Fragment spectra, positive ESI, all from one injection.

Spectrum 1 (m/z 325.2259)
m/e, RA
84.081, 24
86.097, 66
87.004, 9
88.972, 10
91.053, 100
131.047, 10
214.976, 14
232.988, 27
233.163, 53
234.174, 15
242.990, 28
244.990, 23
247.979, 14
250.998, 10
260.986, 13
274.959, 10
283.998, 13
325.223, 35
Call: The ion is C21H29N2O+. Elutes at 550 s.
Fragment ions: m/z 325.223 precursor | m/z 233.163 C14H21N2O+ (C7H8 lost) | m/z 91.053 C7H7+ | m/z 86.097 C5H12N+ | m/z 84.081 C5H10N+

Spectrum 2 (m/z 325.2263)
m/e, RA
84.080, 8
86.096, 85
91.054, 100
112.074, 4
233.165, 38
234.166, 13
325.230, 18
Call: [M]+ of C21H29N2O: Denatonium, CC[N+](CC)(CC(=O)Nc1c(C)cccc1C)Cc1ccccc1, or an isomer much like it. Class: Carboxylic acids and derivatives. Elutes at 553 s.
Structure candidates for C21H29N2O [M]+, most likely first: Denatonium, CC[N+](CC)(CC(=O)Nc1c(C)cccc1C)Cc1ccccc1: 0.44 | not listed: 0.56
Fragment ions: m/z 325.230 precursor | m/z 233.165 C14H21N2O+ (C7H8 lost) | m/z 91.054 C7H7+ | m/z 86.096 C5H12N+ | m/z 84.080 C5H10N+

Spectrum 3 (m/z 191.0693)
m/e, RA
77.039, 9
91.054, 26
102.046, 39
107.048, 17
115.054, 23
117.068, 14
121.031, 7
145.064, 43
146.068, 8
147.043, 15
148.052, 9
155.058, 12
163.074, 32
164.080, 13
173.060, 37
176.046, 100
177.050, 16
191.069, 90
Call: The ion is C11H11O3+. Elutes at 558 s.
Fragment ions: m/z 191.069 precursor | m/z 176.046 C10H8O3+• | m/z 173.060 C11H9O2+ (H2O lost) | m/z 163.074 C10H11O2+ (CO lost) | m/z 147.043 C9H7O2+ (C2H4O lost) | m/z 145.064 C10H9O+ (CH2O2 lost) | m/z 115.054 C9H7+ (C2H4O3 lost) | m/z 102.046 C8H6+• | m/z 91.054 C7H7+ (C4H4O3 lost) | m/z 77.039 C6H5+ (C5H6O3 lost)

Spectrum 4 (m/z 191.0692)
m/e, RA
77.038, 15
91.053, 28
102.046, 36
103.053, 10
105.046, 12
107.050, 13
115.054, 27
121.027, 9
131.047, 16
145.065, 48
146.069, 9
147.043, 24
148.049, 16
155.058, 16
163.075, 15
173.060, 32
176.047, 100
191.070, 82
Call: C11H11O3+; most likely C11H10O3 as [M+H]+. No structure assigned. Elutes at 559 s.
Fragment ions: m/z 191.070 precursor | m/z 176.047 C10H8O3+• | m/z 173.060 C11H9O2+ (H2O lost) | m/z 163.075 C10H11O2+ (CO lost) | m/z 147.043 C9H7O2+ (C2H4O lost) | m/z 145.065 C10H9O+ (CH2O2 lost) | m/z 115.054 C9H7+ (C2H4O3 lost) | m/z 102.046 C8H6+• | m/z 91.053 C7H7+ (C4H4O3 lost) | m/z 77.038 C6H5+ (C5H6O3 lost)

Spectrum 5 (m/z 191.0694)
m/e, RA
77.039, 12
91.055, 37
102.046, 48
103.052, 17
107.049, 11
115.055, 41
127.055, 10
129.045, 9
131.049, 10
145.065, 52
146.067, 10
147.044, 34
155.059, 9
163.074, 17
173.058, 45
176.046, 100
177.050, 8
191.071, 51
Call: The ion is C11H11O3+. Elutes at 559 s.
Fragment ions: m/z 191.071 precursor | m/z 176.046 C10H8O3+• | m/z 147.044 C9H7O2+ (C2H4O lost) | m/z 145.065 C10H9O+ (CH2O2 lost) | m/z 131.049 C9H7O+ (C2H4O2 lost) | m/z 127.055 C10H7+ (CH2O2 + H2O lost) | m/z 115.055 C9H7+ (C2H4O3 lost) | m/z 107.049 C7H7O+ (C4H4O2 lost) | m/z 102.046 C8H6+• | m/z 91.055 C7H7+ (C4H4O3 lost) | m/z 77.039 C6H5+ (C5H6O3 lost)

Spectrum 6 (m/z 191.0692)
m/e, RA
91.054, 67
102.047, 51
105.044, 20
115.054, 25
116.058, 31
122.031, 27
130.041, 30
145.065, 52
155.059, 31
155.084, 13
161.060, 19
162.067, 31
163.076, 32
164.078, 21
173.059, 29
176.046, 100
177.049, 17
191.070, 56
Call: C11H11O3+; most likely C11H10O3 as [M+H]+. No structure assigned. Elutes at 565 s.
Fragment ions: m/z 191.070 precursor | m/z 176.046 C10H8O3+• | m/z 173.059 C11H9O2+ (H2O lost) | m/z 162.067 C10H10O2+• | m/z 145.065 C10H9O+ (CH2O2 lost) | m/z 130.041 C9H6O+• | m/z 115.054 C9H7+ (C2H4O3 lost) | m/z 102.047 C8H6+• | m/z 91.054 C7H7+ (C4H4O3 lost)

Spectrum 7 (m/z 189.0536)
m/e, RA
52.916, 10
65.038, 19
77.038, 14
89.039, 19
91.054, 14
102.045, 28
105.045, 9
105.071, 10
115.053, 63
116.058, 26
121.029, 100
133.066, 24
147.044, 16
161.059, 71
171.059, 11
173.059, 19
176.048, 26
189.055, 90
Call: The ion is C11H9O3+. Elutes at 566 s.
Fragment ions: m/z 189.055 precursor | m/z 161.059 C10H9O2+ (CO lost) | m/z 147.044 C9H7O2+ (C2H2O lost) | m/z 121.029 C7H5O2+ (C4H4O lost) | m/z 115.053 C9H7+ (C2H2O3 lost) | m/z 102.045 C8H6+• | m/z 91.054 C7H7+ (C4H2O3 lost) | m/z 89.039 C7H5+ (C4H4O3 lost) | m/z 77.038 C6H5+ (C5H4O3 lost) | m/z 65.038 C5H5+ (C6H4O3 lost)

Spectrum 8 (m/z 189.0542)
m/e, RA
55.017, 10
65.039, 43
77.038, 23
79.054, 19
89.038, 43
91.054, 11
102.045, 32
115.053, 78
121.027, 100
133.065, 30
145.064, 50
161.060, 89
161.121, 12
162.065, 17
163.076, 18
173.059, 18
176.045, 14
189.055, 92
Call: The ion is C11H9O3+. Elutes at 567 s.
Fragment ions: m/z 189.055 precursor | m/z 161.060 C10H9O2+ (CO lost) | m/z 145.064 C10H9O+ (CO2 lost) | m/z 133.065 C9H9O+ (C2O2 lost) | m/z 121.027 C7H5O2+ (C4H4O lost) | m/z 115.053 C9H7+ (C2H2O3 lost) | m/z 102.045 C8H6+• | m/z 91.054 C7H7+ (C4H2O3 lost) | m/z 89.038 C7H5+ (C4H4O3 lost) | m/z 77.038 C6H5+ (C5H4O3 lost) | m/z 65.039 C5H5+ (C6H4O3 lost) | m/z 55.017 C3H3O+ (C8H6O2 lost)

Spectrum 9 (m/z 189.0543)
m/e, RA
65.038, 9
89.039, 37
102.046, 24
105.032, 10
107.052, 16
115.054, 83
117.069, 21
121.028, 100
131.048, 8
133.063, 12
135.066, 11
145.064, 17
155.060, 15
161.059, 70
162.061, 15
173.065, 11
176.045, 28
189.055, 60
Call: The ion is C11H9O3+. Elutes at 568 s.
Fragment ions: m/z 189.055 precursor | m/z 161.059 C10H9O2+ (CO lost) | m/z 145.064 C10H9O+ (CO2 lost) | m/z 131.048 C9H7O+ (C2H2O2 lost) | m/z 121.028 C7H5O2+ (C4H4O lost) | m/z 117.069 C9H9+ (C2O3 lost) | m/z 115.054 C9H7+ (C2H2O3 lost) | m/z 105.032 C7H5O+ (C4H4O2 lost) | m/z 102.046 C8H6+• | m/z 89.039 C7H5+ (C4H4O3 lost) | m/z 65.038 C5H5+ (C6H4O3 lost)

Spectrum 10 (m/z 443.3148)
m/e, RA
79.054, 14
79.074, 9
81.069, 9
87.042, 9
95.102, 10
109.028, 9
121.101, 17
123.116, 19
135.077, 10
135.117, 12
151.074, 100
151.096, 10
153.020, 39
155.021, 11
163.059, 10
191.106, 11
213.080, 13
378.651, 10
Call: The ion is C28H43O4+. Elutes at 568 s.
Structure candidates for C28H42O4 [M+H]+, most likely first: atomaric acid, COc1cc(C)c(O)c(CC2(C)C(C)CCC3(C)C(CCC(=O)O)C(=C(C)C)CCC23)c1: 0.14 | not listed: 0.86
Fragment ions: m/z 191.106 C12H15O2+ | m/z 151.096 C6H15O4+ | m/z 151.074 C9H11O2+ | m/z 135.117 C10H15+ | m/z 121.101 C9H13+ | m/z 109.028 C6H5O2+ | m/z 81.069 C6H9+ | m/z 79.054 C6H7+

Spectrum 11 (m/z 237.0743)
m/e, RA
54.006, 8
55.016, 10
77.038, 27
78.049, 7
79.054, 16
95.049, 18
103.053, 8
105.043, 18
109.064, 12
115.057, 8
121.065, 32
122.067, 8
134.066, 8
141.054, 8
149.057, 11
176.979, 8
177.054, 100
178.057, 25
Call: The ion is C12H13O5+. Elutes at 575 s.
Structure candidates for C12H12O5 [M+H]+, most likely first: 7-(1,2-dihydroxyethoxy)-4-methylchromen-2-one, Cc1cc(=O)oc2cc(OC(O)CO)ccc12: 0.20 | not listed: 0.80
Fragment ions: m/z 177.054 C10H9O3+ (C2H4O2 lost) | m/z 141.054 C7H9O3+ (C5H4O2 lost) | m/z 121.065 C8H9O+ (C4H4O4 lost) | m/z 109.064 C7H9O+ (C5H4O4 lost) | m/z 95.049 C6H7O+ (C6H6O4 lost) | m/z 79.054 C6H7+ (C6H6O5 lost) | m/z 77.038 C6H5+ (C6H8O5 lost)

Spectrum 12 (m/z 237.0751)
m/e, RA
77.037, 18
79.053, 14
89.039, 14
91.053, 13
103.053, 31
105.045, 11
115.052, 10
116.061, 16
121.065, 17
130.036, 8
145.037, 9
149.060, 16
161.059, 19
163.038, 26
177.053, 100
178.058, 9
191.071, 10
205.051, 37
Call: The ion is C12H13O5+. Elutes at 580 s.
Fragment ions: m/z 191.071 C11H11O3+ (CH2O2 lost) | m/z 177.053 C10H9O3+ (C2H4O2 lost) | m/z 163.038 C9H7O3+ (C3H6O2 lost) | m/z 161.059 C10H9O2+ (C2H4O3 lost) | m/z 149.060 C9H9O2+ (C3H4O3 lost) | m/z 121.065 C8H9O+ (C4H4O4 lost) | m/z 116.061 C9H8+• | m/z 103.053 C8H7+ (C4H6O5 lost) | m/z 91.053 C7H7+ (C5H6O5 lost) | m/z 89.039 C7H5+ (C5H8O5 lost) | m/z 77.037 C6H5+ (C6H8O5 lost)

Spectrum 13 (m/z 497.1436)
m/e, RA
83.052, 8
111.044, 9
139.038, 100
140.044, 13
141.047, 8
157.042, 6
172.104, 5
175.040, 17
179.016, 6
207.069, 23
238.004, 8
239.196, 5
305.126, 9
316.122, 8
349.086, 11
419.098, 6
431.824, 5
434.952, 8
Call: Not annotated. Elutes at 581 s.

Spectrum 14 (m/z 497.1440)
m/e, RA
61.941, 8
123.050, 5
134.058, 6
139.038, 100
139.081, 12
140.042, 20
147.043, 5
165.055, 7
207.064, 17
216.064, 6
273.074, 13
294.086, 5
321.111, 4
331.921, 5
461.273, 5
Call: Unassigned. Elutes at 582 s.

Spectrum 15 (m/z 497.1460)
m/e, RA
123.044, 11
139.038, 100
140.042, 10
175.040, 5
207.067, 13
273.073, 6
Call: No annotation. Elutes at 584 s.

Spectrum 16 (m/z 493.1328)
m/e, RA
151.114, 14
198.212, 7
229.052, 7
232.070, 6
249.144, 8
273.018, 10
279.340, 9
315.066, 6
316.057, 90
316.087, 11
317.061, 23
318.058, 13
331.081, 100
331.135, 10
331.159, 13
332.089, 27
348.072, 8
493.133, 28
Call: The ion is C23H25O12+. Elutes at 645 s.
Fragment ions: m/z 493.133 precursor | m/z 332.089 C17H16O7+• | m/z 331.081 C17H15O7+ (C6H10O5 lost) | m/z 318.058 C12H14O10+• | m/z 316.057 C16H12O7+• | m/z 315.066 C20H11O4+ (C3H14O8 lost)

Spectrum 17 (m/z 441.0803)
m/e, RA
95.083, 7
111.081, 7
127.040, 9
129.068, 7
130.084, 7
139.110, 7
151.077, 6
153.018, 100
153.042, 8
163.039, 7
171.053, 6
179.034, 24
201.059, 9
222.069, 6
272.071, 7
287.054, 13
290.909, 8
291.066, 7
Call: The ion is C22H17O10+. Elutes at 662 s.
Fragment ions: m/z 291.066 C18H11O4+ (C4H6O6 lost) | m/z 287.054 C15H11O6+ (C7H6O4 lost) | m/z 179.034 C9H7O4+ | m/z 163.039 C9H7O3+ | m/z 153.018 C7H5O4+

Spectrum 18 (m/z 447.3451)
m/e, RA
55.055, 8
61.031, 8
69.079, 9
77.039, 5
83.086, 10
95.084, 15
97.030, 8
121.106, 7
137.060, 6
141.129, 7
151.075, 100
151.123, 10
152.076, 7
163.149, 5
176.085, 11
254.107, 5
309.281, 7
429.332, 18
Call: The ion is C28H47O4+. Elutes at 678 s.
Structure candidates for C28H46O4 [M+H]+, most likely first: 13'-Carboxy-gamma-tocopherol, Cc1c(O)cc2c(c1C)OC(C)(CCCC(C)CCCC(C)CCCC(C)C(=O)O)CC2: 0.20 | COc1cc(C)c2c(c1)CCC(C)(CCCC(C)CCCC(C)CCCC(C)C(=O)O)O2: 0.04 | not listed: 0.76
Fragment ions: m/z 151.075 C9H11O2+ | m/z 137.060 C8H9O2+ | m/z 83.086 C6H11+ | m/z 77.039 C6H5+ | m/z 55.055 C4H7+

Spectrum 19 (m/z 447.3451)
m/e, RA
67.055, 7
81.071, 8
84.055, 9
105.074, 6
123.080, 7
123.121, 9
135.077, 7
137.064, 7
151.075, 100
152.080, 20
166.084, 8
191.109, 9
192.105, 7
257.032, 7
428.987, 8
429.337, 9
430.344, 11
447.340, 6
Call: The ion is C28H47O4+. Class: Prenol lipids. Elutes at 679 s.
Structure candidates for C28H46O4 [M+H]+, most likely first: 13'-Carboxy-gamma-tocopherol, Cc1c(O)cc2c(c1C)OC(C)(CCCC(C)CCCC(C)CCCC(C)C(=O)O)CC2: 0.14 | COc1cc(C)c2c(c1)CCC(C)(CCCC(C)CCCC(C)CCCC(C)C(=O)O)O2: 0.08 | not listed: 0.78
Fragment ions: m/z 430.344 C28H46O3+• | m/z 429.337 C28H45O3+ (H2O lost) | m/z 151.075 C9H11O2+ | m/z 123.080 C8H11O+

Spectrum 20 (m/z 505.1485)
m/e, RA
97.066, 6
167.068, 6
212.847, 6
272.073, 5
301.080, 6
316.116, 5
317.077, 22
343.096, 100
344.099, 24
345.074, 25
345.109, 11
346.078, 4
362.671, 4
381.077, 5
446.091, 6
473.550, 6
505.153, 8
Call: Unknown. Elutes at 681 s.

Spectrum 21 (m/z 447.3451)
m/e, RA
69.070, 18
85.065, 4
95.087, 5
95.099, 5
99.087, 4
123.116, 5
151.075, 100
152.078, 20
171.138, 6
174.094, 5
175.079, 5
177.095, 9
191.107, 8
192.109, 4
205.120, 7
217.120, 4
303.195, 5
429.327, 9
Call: The ion is C28H47O4+. Elutes at 683 s.
Structure candidates for C28H46O4 [M+H]+, most likely first: 13'-Carboxy-gamma-tocopherol, Cc1c(O)cc2c(c1C)OC(C)(CCCC(C)CCCC(C)CCCC(C)C(=O)O)CC2: 0.19 | COc1cc(C)c2c(c1)CCC(C)(CCCC(C)CCCC(C)CCCC(C)C(=O)O)O2: 0.03 | not listed: 0.78
Fragment ions: m/z 303.195 C19H27O3+ (C9H20O lost) | m/z 191.107 C12H15O2+ | m/z 171.138 C10H19O2+ | m/z 151.075 C9H11O2+ | m/z 123.116 C9H15+ | m/z 85.065 C5H9O+ | m/z 69.070 C5H9+

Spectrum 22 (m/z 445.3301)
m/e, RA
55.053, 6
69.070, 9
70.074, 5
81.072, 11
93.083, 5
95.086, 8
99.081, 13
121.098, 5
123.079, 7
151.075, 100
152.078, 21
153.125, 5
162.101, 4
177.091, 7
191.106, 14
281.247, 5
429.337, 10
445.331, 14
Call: The ion is C28H45O4+. Class: Prenol lipids. Elutes at 684 s.
Fragment ions: m/z 445.331 precursor | m/z 281.247 C18H33O2+ (C10H12O2 lost) | m/z 191.106 C12H15O2+ | m/z 177.091 C11H13O2+ | m/z 151.075 C9H11O2+ | m/z 95.086 C7H11+ | m/z 69.070 C5H9+ | m/z 55.053 C4H7+

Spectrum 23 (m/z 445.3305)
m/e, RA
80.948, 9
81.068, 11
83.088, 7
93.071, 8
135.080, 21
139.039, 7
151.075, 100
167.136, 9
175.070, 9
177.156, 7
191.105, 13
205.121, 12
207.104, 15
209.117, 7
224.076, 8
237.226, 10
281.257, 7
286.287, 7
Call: The ion is C28H45O4+. Class: Prenol lipids. Elutes at 713 s.
Fragment ions: m/z 209.117 C12H17O3+ | m/z 205.121 C13H17O2+ | m/z 151.075 C9H11O2+ | m/z 139.039 C7H7O3+ | m/z 135.080 C9H11O+

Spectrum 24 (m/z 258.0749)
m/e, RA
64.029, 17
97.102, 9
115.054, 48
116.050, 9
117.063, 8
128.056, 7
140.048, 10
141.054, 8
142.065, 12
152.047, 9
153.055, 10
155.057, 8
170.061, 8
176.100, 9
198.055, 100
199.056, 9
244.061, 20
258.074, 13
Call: C14H12NO4+; most likely C14H11NO4 as [M+H]+. No structure assigned. Elutes at 714 s.
Fragment ions: m/z 258.074 precursor | m/z 244.061 C13H10NO4+ (CH2 lost) | m/z 198.055 C12H8NO2+ (C2H4O2 lost) | m/z 170.061 C11H8NO+ (C3H4O3 lost) | m/z 153.055 C8H9O3+ (C6H3NO lost) | m/z 142.065 C10H8N+ (C4H4O4 lost) | m/z 116.050 C8H6N+ (C6H6O4 lost) | m/z 115.054 C9H7+ (C5H5NO4 lost)

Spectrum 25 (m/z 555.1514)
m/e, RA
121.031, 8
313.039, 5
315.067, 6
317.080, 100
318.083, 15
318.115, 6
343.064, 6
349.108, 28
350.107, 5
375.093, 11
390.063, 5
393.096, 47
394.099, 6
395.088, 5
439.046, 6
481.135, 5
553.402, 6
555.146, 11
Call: No annotation. Elutes at 718 s.

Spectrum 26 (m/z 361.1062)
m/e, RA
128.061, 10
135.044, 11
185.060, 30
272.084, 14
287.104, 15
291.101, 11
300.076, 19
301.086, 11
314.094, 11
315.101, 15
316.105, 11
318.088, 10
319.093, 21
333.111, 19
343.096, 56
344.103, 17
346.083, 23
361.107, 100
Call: The ion is C22H17O5+. Elutes at 719 s.
Fragment ions: m/z 361.107 precursor | m/z 346.083 C21H14O5+• | m/z 344.103 C22H16O4+• | m/z 343.096 C22H15O4+ (H2O lost) | m/z 333.111 C21H17O4+ (CO lost) | m/z 318.088 C20H14O4+• | m/z 315.101 C21H15O3+ (CH2O2 lost) | m/z 314.094 C21H14O3+• | m/z 301.086 C20H13O3+ (C2H4O2 lost) | m/z 300.076 C20H12O3+• | m/z 291.101 C19H15O3+ (C3H2O2 lost) | m/z 287.104 C20H15O2+ (C2H2O3 lost) | m/z 272.084 C19H12O2+• | m/z 185.060 C12H9O2+ (C10H8O3 lost) | m/z 135.044 C8H7O2+ | m/z 128.061 C10H8+•

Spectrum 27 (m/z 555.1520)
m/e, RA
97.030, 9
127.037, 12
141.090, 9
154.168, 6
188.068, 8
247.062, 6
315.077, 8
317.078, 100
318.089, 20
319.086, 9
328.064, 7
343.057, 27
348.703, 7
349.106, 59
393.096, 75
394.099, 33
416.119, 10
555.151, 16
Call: No annotation. Elutes at 719 s.

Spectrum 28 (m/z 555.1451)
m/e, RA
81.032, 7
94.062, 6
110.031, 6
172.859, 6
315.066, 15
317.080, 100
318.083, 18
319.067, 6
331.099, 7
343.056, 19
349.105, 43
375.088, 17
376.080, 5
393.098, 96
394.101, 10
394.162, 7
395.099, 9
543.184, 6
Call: Unassigned. Elutes at 720 s.

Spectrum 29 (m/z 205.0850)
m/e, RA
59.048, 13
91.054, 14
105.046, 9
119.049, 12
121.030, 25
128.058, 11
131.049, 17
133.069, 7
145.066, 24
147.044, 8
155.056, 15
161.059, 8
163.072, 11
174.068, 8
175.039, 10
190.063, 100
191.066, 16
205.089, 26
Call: The ion is C12H13O3+. Elutes at 725 s.
Fragment ions: m/z 190.063 C11H10O3+• | m/z 175.039 C10H7O3+ (C2H6 lost) | m/z 161.059 C10H9O2+ (C2H4O lost) | m/z 147.044 C9H7O2+ (C3H6O lost) | m/z 131.049 C9H7O+ (C3H6O2 lost) | m/z 119.049 C8H7O+ (C4H6O2 lost) | m/z 91.054 C7H7+ (C5H6O3 lost) | m/z 59.048 C3H7O+ (C9H6O2 lost)

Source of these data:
Sample origin: Nepenthes x ventrata
Acquired on: Bruker Daltonics maXis series
Material: leaf blade
Extract: polar (methanol buffer)
Treatment: fed Drosophila melanogaster
Method: concentrated injection, positive mode
Time: 72 h
Study: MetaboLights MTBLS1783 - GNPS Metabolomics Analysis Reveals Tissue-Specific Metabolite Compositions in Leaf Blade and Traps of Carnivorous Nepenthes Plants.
Keywords: GNPS Metabolomics MetaboLights
Accession: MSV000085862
